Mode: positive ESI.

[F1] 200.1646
mz=81.0701 I=1.00 ion=C6H9+
mz=85.0650 I=0.55 ion=C5H9O+
mz=91.0544 I=0.10 ion=C7H7+
mz=95.0856 I=0.99 ion=C7H11+
mz=97.0649 I=0.08 ion=C6H9O+
mz=99.0806 I=0.10 ion=C6H11O+
mz=105.0700 I=0.21 ion=C8H9+ loss of C3H13NO2
mz=107.0856 I=0.08 ion=C8H11+ loss of C3H11NO2
mz=119.0858 I=0.15 ion=C9H11+ loss of C2H11NO2
mz=121.1013 I=0.11 ion=C9H13+ loss of C2H9NO2
mz=123.1170 I=0.16 ion=C9H15+ loss of C2H7NO2
mz=128.9509 I=0.23
mz=137.1325 I=0.10 ion=C10H17+ loss of CH5NO2
mz=146.9617 I=0.07
mz=147.1170 I=0.64 ion=C11H15+ loss of 2 H2O + NH3
mz=165.1276 I=0.47 ion=C11H17O+ loss of H2O + NH3
mz=183.1381 I=0.22 ion=C11H19O2+ loss of NH3
mz=200.1642 I=0.14 ion=C11H22NO2+ precursor
Assignment: Ion formula C11H22NO2+; adduct and structure open. Estimated probability 0.96. Observed at 391 s.

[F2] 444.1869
mz=89.0597 I=0.10 ion=C4H9O2+
mz=99.0441 I=0.15 ion=C5H7O2+
mz=111.0443 I=0.09 ion=C6H7O2+
mz=149.0236 I=0.24 ion=C8H5O3+
mz=155.0705 I=0.10 ion=C8H11O3+
mz=173.0810 I=1.00 ion=C8H13O4+
mz=331.1545 I=0.04 ion=C19H23O5+
mz=345.1697 I=0.05
mz=391.1766 I=0.04
mz=409.1873 I=0.04
Assignment: Likely formula C20H26O10 ([M+NH4]+, ion C20H30NO10+). Estimated probability 0.97. Observed at 392 s.

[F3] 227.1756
mz=83.0494 I=0.06 ion=C5H7O+
mz=100.1122 I=1.00 ion=C6H14N+
mz=101.0599 I=0.05 ion=C5H9O2+
mz=107.0856 I=0.06 ion=C8H11+
mz=109.1014 I=0.05 ion=C8H13+
mz=121.1013 I=0.06 ion=C9H13+
mz=123.0805 I=0.09 ion=C8H11O+
mz=209.1660 I=0.30 ion=C12H21N2O+ loss of H2O
mz=227.1760 I=0.48 ion=C12H23N2O2+ precursor
Assignment: Ion formula C12H23N2O2+; adduct and structure open. Estimated probability 1.00. Observed at 389 s.

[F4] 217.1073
mz=83.0493 I=0.16 ion=C5H7O+
mz=89.0598 I=0.09 ion=C4H9O2+
mz=101.0598 I=0.12 ion=C5H9O2+
mz=111.0442 I=0.53 ion=C6H7O2+
mz=127.0757 I=0.05 ion=C7H11O2+ loss of C3H6O3
mz=129.0548 I=0.22 ion=C6H9O3+ loss of C4H8O2
mz=155.0704 I=1.00 ion=C8H11O3+ loss of C2H6O2
mz=173.0810 I=0.90 ion=C8H13O4+ loss of C2H4O
mz=199.0961 I=0.09 ion=C10H15O4+ loss of H2O
mz=217.1069 I=0.75 ion=C10H17O5+ precursor
Assignment: Ion formula C10H17O5+; adduct and structure open. Estimated probability 0.99. Observed at 389 s.

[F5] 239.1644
mz=81.0701 I=0.09 ion=C6H9+
mz=85.0650 I=0.16 ion=C5H9O+
mz=105.0700 I=0.30 ion=C8H9+
mz=111.0805 I=0.10 ion=C7H11O+
mz=119.0856 I=0.24 ion=C9H11+
mz=133.1012 I=0.35 ion=C10H13+
mz=135.1170 I=0.11 ion=C10H15+
mz=145.1013 I=0.25 ion=C11H13+ loss of C3H10O3
mz=157.1014 I=0.10 ion=C12H13+ loss of C2H10O3
mz=159.1170 I=0.61 ion=C12H15+ loss of C2H8O3
mz=161.1327 I=0.88 ion=C12H17+ loss of C2H6O3
mz=163.0756 I=0.10
mz=175.1120 I=0.10 ion=C12H15O+ loss of C2H8O2
mz=179.1432 I=0.64 ion=C12H19O+ loss of C2H4O2
mz=185.1326 I=0.22 ion=C14H17+ loss of 3 H2O
mz=203.1433 I=0.92 ion=C14H19O+ loss of 2 H2O
mz=221.1539 I=1.00 ion=C14H21O2+ loss of H2O
mz=239.1639 I=0.24 ion=C14H23O3+ precursor
Assignment: Likely formula C14H22O3 ([M+H]+, ion C14H23O3+). Estimated probability 0.73. Observed at 391 s.

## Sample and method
Source given for the study: environmental samples
Acquired on: Q Exactive
This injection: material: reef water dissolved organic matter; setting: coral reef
Data set: Moorea2021 Diel PearlJam Recharge
Tags: Coral reefs, DOM
MassIVE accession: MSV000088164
